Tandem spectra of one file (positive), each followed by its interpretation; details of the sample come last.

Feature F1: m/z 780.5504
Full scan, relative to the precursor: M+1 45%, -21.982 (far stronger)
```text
m/z 780.5541 (I=3.7) = precursor
m/z 721.4759 (I=15.3)
m/z 597.4854 (I=53.6)
m/z 575.5047 (I=14.4)
m/z 184.0735 (I=26.7)
m/z 146.9819 (I=100.0) = C2H5NaO4P+
m/z 109.1020 (I=3.2)
m/z 95.0861 (I=7.8) = C7H11+
m/z 86.0973 (I=39.9) = C5H12N+
m/z 81.0706 (I=6.3) = C6H9+
m/z 71.0864 (I=5.4) = C5H11+
m/z 67.0550 (I=6.2) = C5H7+
m/z 57.0709 (I=4.4) = C4H9+
```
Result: Likely formula C42H80NO8P ([M+Na]+, ion C42H80NNaO8P+). Class: Glycerophospholipids. Retention time: 2.8 min. Collision energy 30.

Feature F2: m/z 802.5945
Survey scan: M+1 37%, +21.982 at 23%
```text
m/z 184.0735 (I=100.0) = C5H15NO4P+
m/z 146.9820 (I=3.4)
m/z 86.0972 (I=5.6) = C5H12N+
```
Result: Lipid PC 36:2;O (C44H84NO9P, [M+H]+); chains and positions are not fixed. Retention time: 2.7 min. Collision energy 30.

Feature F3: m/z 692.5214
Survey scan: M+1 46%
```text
m/z 614.1506 (I=21.0)
m/z 575.0659 (I=22.4)
m/z 551.5045 (I=100.0) = C35H67O4+
m/z 395.3689 (I=24.7)
m/z 325.6712 (I=24.0)
m/z 293.0734 (I=21.0)
m/z 184.0739 (I=19.5) = C5H15NO4P+
m/z 130.9074 (I=18.0)
m/z 95.0861 (I=27.1) = C7H11+
m/z 85.1020 (I=20.6) = C6H13+
m/z 81.0706 (I=28.4) = C6H9+
m/z 71.0864 (I=42.1) = C5H11+
m/z 57.0708 (I=17.8) = C4H9+
```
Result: Composition C37H75NO8P+; not identified further. Retention time: 2.9 min. Collision energy 30.

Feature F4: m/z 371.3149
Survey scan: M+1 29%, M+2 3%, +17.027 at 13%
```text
m/z 268.2655 (I=3.2)
m/z 147.0654 (I=43.9) = C6H11O4+
m/z 129.0549 (I=100.0) = C6H9O3+
m/z 111.0446 (I=45.9) = C6H7O2+
m/z 101.0604 (I=45.7) = C5H9O2+
m/z 83.0501 (I=4.0) = C5H7O+
m/z 71.0864 (I=25.2) = C5H11+
m/z 57.0710 (I=20.3) = C4H9+ (*CCCC)
```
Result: [M+H]+ of Di(2-ethylhexyl) adipate (C22H42O4); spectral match. CCCCC(CC)COC(=O)CCCCC(=O)OCC(CC)CCCC Stereochemistry is not determined. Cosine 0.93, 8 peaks. Retention time: 2.8 min. Collision energy 30.

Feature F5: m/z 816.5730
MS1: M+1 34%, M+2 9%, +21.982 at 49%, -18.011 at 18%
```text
m/z 739.6682 (I=3.1)
m/z 631.5659 (I=37.3)
m/z 184.0735 (I=100.0)
m/z 138.0556 (I=3.7)
m/z 135.1167 (I=4.4) = C10H15+
m/z 123.1173 (I=4.5) = C9H15+
m/z 109.1016 (I=6.5) = C8H13+
m/z 97.1019 (I=8.2) = C7H13+
m/z 95.0861 (I=11.1) = C7H11+
m/z 86.0970 (I=7.7)
m/z 85.1019 (I=4.9) = C6H13+
m/z 83.0862 (I=7.5) = C6H11+
m/z 81.0709 (I=12.1) = C6H9+
m/z 71.0864 (I=5.3) = C5H11+
m/z 69.0707 (I=5.2) = C5H9+
m/z 67.0551 (I=7.8) = C5H7+
m/z 57.0708 (I=8.2) = C4H9+
```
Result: phosphatidylserine; PS 38:2; C44H82NO10P; [M+H]+. Retention time: 2.7 min. Collision energy 30.

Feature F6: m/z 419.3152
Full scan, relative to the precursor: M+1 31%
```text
m/z 366.1605 (I=8.6)
m/z 341.6752 (I=8.4)
m/z 252.8918 (I=7.8)
m/z 149.0234 (I=60.1) = C8H5O3+
m/z 110.1424 (I=8.6)
m/z 85.1017 (I=53.6) = C6H13+
m/z 71.0864 (I=100.0) = C5H11+
m/z 57.0709 (I=46.9) = C4H9+
```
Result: Precursor ion composition C26H43O4+; no structure assigned. Retention time: 2.9 min. Collision energy 30.

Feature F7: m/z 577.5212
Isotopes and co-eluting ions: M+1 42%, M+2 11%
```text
m/z 577.5199 (I=70.5) = precursor
m/z 479.8719 (I=17.0)
m/z 265.2541 (I=21.0) = C18H33O+
m/z 248.9254 (I=14.2)
m/z 135.1171 (I=31.6) = C10H15+
m/z 123.1170 (I=29.7) = C9H15+
m/z 121.1016 (I=39.5) = C9H13+
m/z 111.1180 (I=17.7) = C8H15+
m/z 109.1014 (I=67.8) = C8H13+
m/z 97.1019 (I=35.0) = C7H13+
m/z 95.0860 (I=100.0) = C7H11+
m/z 85.1019 (I=48.5) = C6H13+
m/z 83.0862 (I=55.2) = C6H11+
m/z 81.0705 (I=64.6) = C6H9+
m/z 71.0864 (I=64.6) = C5H11+
m/z 69.0707 (I=55.5) = C5H9+
m/z 67.0549 (I=52.6) = C5H7+
m/z 57.0709 (I=96.5) = C4H9+
```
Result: Composition C37H69O4+; not identified further. Retention time: 2.9 min. Collision energy 30.

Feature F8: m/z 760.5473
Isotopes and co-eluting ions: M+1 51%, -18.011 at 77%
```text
m/z 659.3254 (I=12.4)
m/z 619.5236 (I=38.5) = C39H72O3P+
m/z 468.6877 (I=8.3)
m/z 437.0446 (I=9.7)
m/z 298.2772 (I=8.6)
m/z 279.2307 (I=17.0)
m/z 249.8851 (I=7.8)
m/z 244.8683 (I=9.0)
m/z 188.7841 (I=8.7)
m/z 184.0735 (I=100.0) = C5H15NO4P+
m/z 183.0922 (I=8.1)
m/z 160.1289 (I=9.1)
m/z 95.0863 (I=11.8) = C7H11+
m/z 86.0969 (I=9.8) = C5H12N+
```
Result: Composition C41H79NO9P+; not identified further. Retention time: 2.6 min. Collision energy 30.

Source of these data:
Species: Homo sapiens
Acquired on: Thermo Q Exactive Orbitrap
Clinical group: healthy control
Material: whole blood
Method: reversed-phase C18, positive mode
Extract: methanol
This injection: chromatography: Reversed phase; Phenomenex Kinetex C18 (30 x 2.1mm,1.7um); sample source: Whole blood
Dataset: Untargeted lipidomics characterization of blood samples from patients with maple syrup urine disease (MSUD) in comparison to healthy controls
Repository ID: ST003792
